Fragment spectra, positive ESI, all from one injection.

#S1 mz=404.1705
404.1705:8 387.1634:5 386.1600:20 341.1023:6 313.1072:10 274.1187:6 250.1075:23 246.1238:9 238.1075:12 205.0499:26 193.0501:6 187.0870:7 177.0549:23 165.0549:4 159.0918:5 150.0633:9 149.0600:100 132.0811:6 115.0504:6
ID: The ion is C21H26NO7+. (p = 0.99). Elutes at 174 s.
Peaks: 132.0811: C9H10N+; 149.0600: C9H9O2+; 165.0549: C9H9O3+; 177.0549: C10H9O3+; 193.0501: C10H9O4+; 205.0499: C11H9O4+; 238.1075: C12H16NO4+; 250.1075: C13H16NO4+; 313.1072: C18H17O5+ (C3H9NO2 lost); 341.1023: C19H17O6+ (C2H9NO lost); 386.1600: C21H24NO6+ (H2O lost); 404.1705: precursor

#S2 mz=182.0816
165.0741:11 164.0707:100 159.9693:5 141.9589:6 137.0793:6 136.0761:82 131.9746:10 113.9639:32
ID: C9H12NO3+; most likely C9H11NO3 as [M+H]+. No structure assigned. (p = 0.90). Elutes at 174 s.
Peaks: 136.0761: C8H10NO+ (CH2O2 lost); 164.0707: C9H10NO2+ (H2O lost)

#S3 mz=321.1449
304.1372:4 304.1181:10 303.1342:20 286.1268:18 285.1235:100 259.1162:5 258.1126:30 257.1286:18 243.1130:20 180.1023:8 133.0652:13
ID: C16H21N2O5+; most likely C16H20N2O5 as [M+H]+. No structure assigned. (p = 0.88). Elutes at 178 s.
Peaks: 133.0652: C9H9O+; 180.1023: C10H14NO2+; 243.1130: C14H15N2O2+ (C2H6O3 lost); 257.1286: C15H17N2O2+ (CH2O2 + H2O lost); 258.1126: C15H16NO3+ (CH5NO2 lost); 285.1235: C16H17N2O3+ (2 H2O lost); 303.1342: C16H19N2O4+ (H2O lost); 304.1181: C16H18NO5+ (NH3 lost)

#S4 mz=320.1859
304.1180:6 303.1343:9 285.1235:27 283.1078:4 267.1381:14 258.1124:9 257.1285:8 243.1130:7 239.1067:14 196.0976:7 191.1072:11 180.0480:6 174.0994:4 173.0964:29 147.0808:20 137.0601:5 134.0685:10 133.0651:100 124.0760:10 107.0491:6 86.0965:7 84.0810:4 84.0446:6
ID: C18H26NO4+; most likely C18H22O4 as [M+NH4]+. No structure assigned. (p = 0.97). Elutes at 180 s.
Chance of each structure for C18H22O4 [M+NH4]+: 30% Enterodiol, OCC(Cc1cccc(O)c1)C(CO)Cc1cccc(O)c1; 4% 1,6-bis(4-hydroxyphenyl)hexane-1,6-diol, Oc1ccc(C(O)CCCCC(O)c2ccc(O)cc2)cc1; 66% something else
Peaks: 107.0491: C7H7O+; 133.0651: C9H9O+; 137.0601: C8H9O2+; 147.0808: C10H11O+; 173.0964: C12H13O+; 191.1072: C12H15O2+; 196.0976: C10H14NO3+; 239.1067: C16H15O2+ (C2H11NO2 lost); 258.1124: C15H16NO3+ (C3H10O lost); 267.1381: C18H19O2+ (2 H2O + NH3 lost)

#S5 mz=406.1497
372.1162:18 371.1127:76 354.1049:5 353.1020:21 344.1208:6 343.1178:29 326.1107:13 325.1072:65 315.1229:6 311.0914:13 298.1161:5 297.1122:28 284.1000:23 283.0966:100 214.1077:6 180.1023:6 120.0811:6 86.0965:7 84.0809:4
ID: C20H24NO8+; most likely C20H20O8 as [M+NH4]+. No structure assigned. (p = 0.96). Elutes at 182 s.
Peaks: 180.1023: C10H14NO2+; 214.1077: C10H16NO4+; 283.0966: C17H15O4+; 297.1122: C18H17O4+; 311.0914: C18H15O5+ (C2H9NO3 lost); 315.1229: C18H19O5+ (C2H5NO3 lost); 325.1072: C19H17O5+ (CH7NO3 lost); 343.1178: C19H19O6+ (CH5NO2 lost); 353.1020: C20H17O6+ (2 H2O + NH3 lost); 371.1127: C20H19O7+ (H2O + NH3 lost)

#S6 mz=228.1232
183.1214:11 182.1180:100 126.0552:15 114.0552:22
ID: C11H18NO4+; most likely C11H17NO4 as [M+H]+. No structure assigned. Likely class: Carboxylic acids and derivatives. (p = 0.99). Elutes at 183 s.
Chance of each structure for C11H17NO4 [M+H]+: 15% 2-(2,6-dioxopiperidin-1-yl)-4-methylpentanoic acid, CC(C)CC(C(=O)O)N1C(=O)CCCC1=O; 14% 2-(2,6-dioxopiperidin-1-yl)-3-methylpentanoic acid, CCC(C)C(C(=O)O)N1C(=O)CCCC1=O; 8% 2-(2,6-dioxopiperidin-1-yl)hexanoic acid, CCCCC(C(=O)O)N1C(=O)CCCC1=O; 63% something else
Peaks: 114.0552: C5H8NO2+; 126.0552: C6H8NO2+; 182.1180: C10H16NO2+ (CH2O2 lost)

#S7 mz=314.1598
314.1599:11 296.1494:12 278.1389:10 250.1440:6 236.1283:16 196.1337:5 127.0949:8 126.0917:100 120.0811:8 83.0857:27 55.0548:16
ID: The ion is C15H24NO6+. Likely class: Carboxylic acids and derivatives. (p = 0.97). Elutes at 185 s.
Peaks: 55.0548: C4H7+; 83.0857: C6H11+; 120.0811: C8H10N+; 126.0917: C7H12NO+; 196.1337: C11H18NO2+; 236.1283: C13H18NO3+ (C2H6O3 lost); 250.1440: C14H20NO3+ (CH2O2 + H2O lost); 278.1389: C15H20NO4+ (2 H2O lost); 296.1494: C15H22NO5+ (H2O lost); 314.1599: precursor

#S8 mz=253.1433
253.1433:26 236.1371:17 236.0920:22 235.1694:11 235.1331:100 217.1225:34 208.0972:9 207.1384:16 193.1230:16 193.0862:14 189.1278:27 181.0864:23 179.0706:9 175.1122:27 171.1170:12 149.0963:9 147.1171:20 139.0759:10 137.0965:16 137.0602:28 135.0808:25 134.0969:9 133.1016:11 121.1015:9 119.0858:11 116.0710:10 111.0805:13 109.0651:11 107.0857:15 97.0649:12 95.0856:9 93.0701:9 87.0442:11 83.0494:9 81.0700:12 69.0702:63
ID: C14H21O4+; most likely C14H20O4 as [M+H]+. No structure assigned. (p = 0.93). Elutes at 185 s.
Peaks: 69.0702: C5H9+; 81.0700: C6H9+; 83.0494: C5H7O+; 87.0442: C4H7O2+; 93.0701: C7H9+; 95.0856: C7H11+; 97.0649: C6H9O+; 107.0857: C8H11+; 109.0651: C7H9O+; 111.0805: C7H11O+; 119.0858: C9H11+; 121.1015: C9H13+; 133.1016: C10H13+; 135.0808: C9H11O+; 137.0602: C8H9O2+; 137.0965: C9H13O+; 139.0759: C8H11O2+; 147.1171: C11H15+; 149.0963: C10H13O+; 171.1170: C13H15+ (CH6O4 lost); 175.1122: C12H15O+ (C2H6O3 lost); 179.0706: C10H11O3+ (C4H10O lost); 181.0864: C10H13O3+ (C4H8O lost); 189.1278: C13H17O+ (CH2O2 + H2O lost); 193.0862: C11H13O3+ (C3H8O lost); 193.1230: C12H17O2+ (C2H4O2 lost); 207.1384: C13H19O2+ (CH2O2 lost); 217.1225: C14H17O2+ (2 H2O lost); 235.1331: C14H19O3+ (H2O lost); 253.1433: precursor

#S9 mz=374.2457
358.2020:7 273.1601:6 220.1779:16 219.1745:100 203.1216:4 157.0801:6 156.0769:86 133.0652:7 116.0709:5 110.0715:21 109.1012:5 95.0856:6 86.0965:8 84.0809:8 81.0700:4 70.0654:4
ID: C21H32N3O3+; most likely C21H31N3O3 as [M+H]+. No structure assigned. Likely class: Carboxylic acids and derivatives. (p = 0.93). Elutes at 186 s.
Chance of each structure for C21H31N3O3 [M+H]+: 20% CC(C)(C)c1cc(CNC(Cc2cnc[nH]2)C(=O)O)cc(C(C)(C)C)c1O (in silico); 80% something else
Peaks: 70.0654: C4H8N+; 81.0700: C6H9+; 84.0809: C5H10N+; 86.0965: C5H12N+; 95.0856: C7H11+; 109.1012: C8H13+; 110.0715: C5H8N3+; 116.0709: C5H10NO2+; 133.0652: C9H9O+; 156.0769: C6H10N3O2+; 219.1745: C15H23O+; 273.1601: C16H21N2O2+

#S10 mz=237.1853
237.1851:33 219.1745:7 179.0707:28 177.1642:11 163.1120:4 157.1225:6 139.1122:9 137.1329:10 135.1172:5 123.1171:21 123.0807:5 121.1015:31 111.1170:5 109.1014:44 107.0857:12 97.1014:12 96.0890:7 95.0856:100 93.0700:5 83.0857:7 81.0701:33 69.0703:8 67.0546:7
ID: C15H25O2+; most likely C15H24O2 as [M+H]+. No structure assigned. (p = 0.87). Elutes at 189 s.
Peaks: 67.0546: C5H7+; 69.0703: C5H9+; 81.0701: C6H9+; 83.0857: C6H11+; 93.0700: C7H9+; 95.0856: C7H11+; 97.1014: C7H13+; 107.0857: C8H11+; 109.1014: C8H13+; 111.1170: C8H15+; 121.1015: C9H13+; 123.0807: C8H11O+; 123.1171: C9H15+; 135.1172: C10H15+; 137.1329: C10H17+; 139.1122: C9H15O+ (C6H10O lost); 157.1225: C9H17O2+ (C6H8 lost); 163.1120: C11H15O+ (C4H10O lost); 177.1642: C13H21+ (C2H4O2 lost); 219.1745: C15H23O+ (H2O lost); 237.1851: precursor

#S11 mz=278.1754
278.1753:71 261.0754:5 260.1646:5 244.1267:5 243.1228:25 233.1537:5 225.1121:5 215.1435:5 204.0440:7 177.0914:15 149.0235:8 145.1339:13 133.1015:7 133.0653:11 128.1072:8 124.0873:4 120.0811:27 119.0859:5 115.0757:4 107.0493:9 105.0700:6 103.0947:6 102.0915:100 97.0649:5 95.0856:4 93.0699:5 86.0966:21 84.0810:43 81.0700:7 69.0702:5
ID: C16H24NO3+; most likely C16H23NO3 as [M+H]+. No structure assigned. (p = 0.70). Elutes at 189 s.
Chance of each structure for C16H23NO3 [M+H]+: 10% O=C(CCCCc1ccc(O)cc1)N1CCC(O)CC1 (in silico); 90% something else
Peaks: 69.0702: C5H9+; 81.0700: C6H9+; 84.0810: C5H10N+; 86.0966: C5H12N+; 93.0699: C7H9+; 95.0856: C7H11+; 97.0649: C6H9O+; 102.0915: C5H12NO+; 105.0700: C8H9+; 107.0493: C7H7O+; 115.0757: C6H11O2+; 119.0859: C9H11+; 120.0811: C8H10N+; 128.1072: C7H14NO+; 133.0653: C9H9O+; 133.1015: C10H13+; 149.0235: C8H5O3+; 177.0914: C11H13O2+; 215.1435: C15H19O+ (CH5NO2 lost); 233.1537: C15H21O2+ (CH3NO lost); 260.1646: C16H22NO2+ (H2O lost); 278.1753: precursor

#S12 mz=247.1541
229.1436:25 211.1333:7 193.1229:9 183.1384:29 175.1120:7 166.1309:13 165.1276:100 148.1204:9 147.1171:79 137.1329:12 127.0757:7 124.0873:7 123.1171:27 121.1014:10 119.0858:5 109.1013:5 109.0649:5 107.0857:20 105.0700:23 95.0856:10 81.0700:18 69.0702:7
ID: C12H23O5+; most likely C12H22O5 as [M+H]+. No structure assigned. (p = 0.94). Elutes at 193 s.
Chance of each structure for C12H22O5 [M+H]+: 30% 3-hydroxydodecanedioic acid, O=C(O)CCCCCCCCC(O)CC(=O)O; 8% 6-hydroxydodecanedioic acid, O=C(O)CCCCCC(O)CCCCC(=O)O; 5% 5-hydroxydodecanedioic acid, O=C(O)CCCCCCC(O)CCCC(=O)O; 57% something else
Peaks: 69.0702: C5H9+; 81.0700: C6H9+; 95.0856: C7H11+; 105.0700: C8H9+; 107.0857: C8H11+; 109.0649: C7H9O+; 109.1013: C8H13+; 119.0858: C9H11+; 121.1014: C9H13+; 123.1171: C9H15+; 127.0757: C7H11O2+; 137.1329: C10H17+; 147.1171: C11H15+; 165.1276: C11H17O+ (CH6O4 lost); 175.1120: C12H15O+ (H8O4 lost); 183.1384: C11H19O2+ (CH2O2 + H2O lost); 193.1229: C12H17O2+ (3 H2O lost); 211.1333: C12H19O3+ (2 H2O lost); 229.1436: C12H21O4+ (H2O lost)

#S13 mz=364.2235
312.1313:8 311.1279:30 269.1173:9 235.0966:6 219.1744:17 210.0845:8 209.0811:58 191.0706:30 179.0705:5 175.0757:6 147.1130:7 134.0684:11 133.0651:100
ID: No annotation. Elutes at 193 s.

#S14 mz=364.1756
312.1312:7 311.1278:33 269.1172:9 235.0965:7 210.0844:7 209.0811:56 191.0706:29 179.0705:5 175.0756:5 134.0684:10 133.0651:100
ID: C19H26NO6+; most likely C19H22O6 as [M+NH4]+. No structure assigned. (p = 0.99). Elutes at 194 s.
Peaks: 133.0651: C9H9O+; 175.0756: C11H11O2+; 179.0705: C10H11O3+; 191.0706: C11H11O3+; 209.0811: C11H13O4+; 235.0965: C13H15O4+; 269.1172: C17H17O3+ (C2H9NO3 lost); 311.1278: C19H19O4+ (2 H2O + NH3 lost)

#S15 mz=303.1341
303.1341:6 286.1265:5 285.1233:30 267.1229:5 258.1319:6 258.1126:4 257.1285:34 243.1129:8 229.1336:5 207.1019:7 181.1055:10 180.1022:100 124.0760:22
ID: The ion is C16H19N2O4+. (p = 0.99). Elutes at 196 s.
Peaks: 124.0760: C7H10NO+; 180.1022: C10H14NO2+; 207.1019: C12H15O3+ (C4H4N2O lost); 229.1336: C14H17N2O+ (C2H2O3 lost); 243.1129: C14H15N2O2+ (C2H4O2 lost); 257.1285: C15H17N2O2+ (CH2O2 lost); 258.1126: C15H16NO3+ (CH3NO lost); 285.1233: C16H17N2O3+ (H2O lost); 303.1341: precursor

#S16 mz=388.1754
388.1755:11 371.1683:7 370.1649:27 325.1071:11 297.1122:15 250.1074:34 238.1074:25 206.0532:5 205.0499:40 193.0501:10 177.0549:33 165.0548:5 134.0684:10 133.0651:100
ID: Ion formula probably C21H26NO6+. (p = 0.79). Elutes at 196 s.
Peaks: 133.0651: C9H9O+; 165.0548: C9H9O3+; 177.0549: C10H9O3+; 193.0501: C10H9O4+; 205.0499: C11H9O4+; 238.1074: C12H16NO4+; 250.1074: C13H16NO4+; 297.1122: C18H17O4+ (C3H9NO2 lost); 325.1071: C19H17O5+ (C2H9NO lost); 370.1649: C21H24NO5+ (H2O lost); 388.1755: precursor

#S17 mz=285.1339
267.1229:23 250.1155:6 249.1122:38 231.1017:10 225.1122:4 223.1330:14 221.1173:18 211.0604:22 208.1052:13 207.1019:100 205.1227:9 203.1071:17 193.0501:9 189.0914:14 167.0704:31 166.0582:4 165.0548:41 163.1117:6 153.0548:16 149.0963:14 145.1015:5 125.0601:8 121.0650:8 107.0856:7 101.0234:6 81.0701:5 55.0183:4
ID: C14H21O6+; most likely C14H20O6 as [M+H]+. No structure assigned. (p = 0.97). Elutes at 196 s.
Chance of each structure for C14H20O6 [M+H]+: 21% Cc1c(CCCC(C)O)oc(CCC(=O)O)c1C(=O)O; 79% something else
Peaks: 55.0183: C3H3O+; 81.0701: C6H9+; 101.0234: C4H5O3+; 107.0856: C8H11+; 121.0650: C8H9O+; 125.0601: C7H9O2+; 145.1015: C11H13+; 149.0963: C10H13O+; 153.0548: C8H9O3+; 163.1117: C11H15O+; 165.0548: C9H9O3+; 167.0704: C9H11O3+; 189.0914: C12H13O2+ (C2H8O4 lost); 203.1071: C13H15O2+ (CH6O4 lost); 205.1227: C13H17O2+ (CH4O4 lost); 207.1019: C12H15O3+ (C2H6O3 lost); 211.0604: C10H11O5+ (C4H10O lost); 221.1173: C13H17O3+ (CH2O2 + H2O lost); 223.1330: C13H19O3+ (CH2O3 lost); 225.1122: C12H17O4+ (C2H4O2 lost); 231.1017: C14H15O3+ (3 H2O lost); 249.1122: C14H17O4+ (2 H2O lost); 267.1229: C14H19O5+ (H2O lost)

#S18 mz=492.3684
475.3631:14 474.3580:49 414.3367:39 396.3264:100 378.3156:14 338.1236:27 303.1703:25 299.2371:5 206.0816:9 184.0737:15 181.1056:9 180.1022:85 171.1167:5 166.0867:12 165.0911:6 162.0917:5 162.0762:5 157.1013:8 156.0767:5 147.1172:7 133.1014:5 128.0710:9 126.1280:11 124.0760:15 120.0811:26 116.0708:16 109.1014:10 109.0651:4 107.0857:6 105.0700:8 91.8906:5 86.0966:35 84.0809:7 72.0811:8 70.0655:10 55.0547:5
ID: C29H50NO5+; most likely C29H49NO5 as [M+H]+. No structure assigned. (p = 0.70). Elutes at 197 s.
Peaks: 55.0547: C4H7+; 70.0655: C4H8N+; 72.0811: C4H10N+; 84.0809: C5H10N+; 86.0966: C5H12N+; 105.0700: C8H9+; 107.0857: C8H11+; 109.0651: C7H9O+; 109.1014: C8H13+; 116.0708: C5H10NO2+; 120.0811: C8H10N+; 124.0760: C7H10NO+; 126.1280: C8H16N+; 128.0710: C6H10NO2+; 133.1014: C10H13+; 147.1172: C11H15+; 157.1013: C12H13+; 162.0762: C6H12NO4+; 162.0917: C10H12NO+; 165.0911: C10H13O2+; 166.0867: C9H12NO2+; 171.1167: C13H15+; 180.1022: C10H14NO2+; 184.0737: C9H12O4+•; 206.0816: C11H12NO3+; 299.2371: C21H31O+; 378.3156: C27H40N+; 396.3264: C27H42NO+ (C2H8O4 lost); 414.3367: C27H44NO2+ (C2H6O3 lost); 474.3580: C29H48NO4+ (H2O lost)

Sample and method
Species: Homo sapiens
Mass spectrometer: Q Exactive
Preparation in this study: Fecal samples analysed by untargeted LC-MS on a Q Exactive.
Material: feces
Clinical group: inflammatory bowel disease
Study: IBD Stool Samples Metabolomics
Accession: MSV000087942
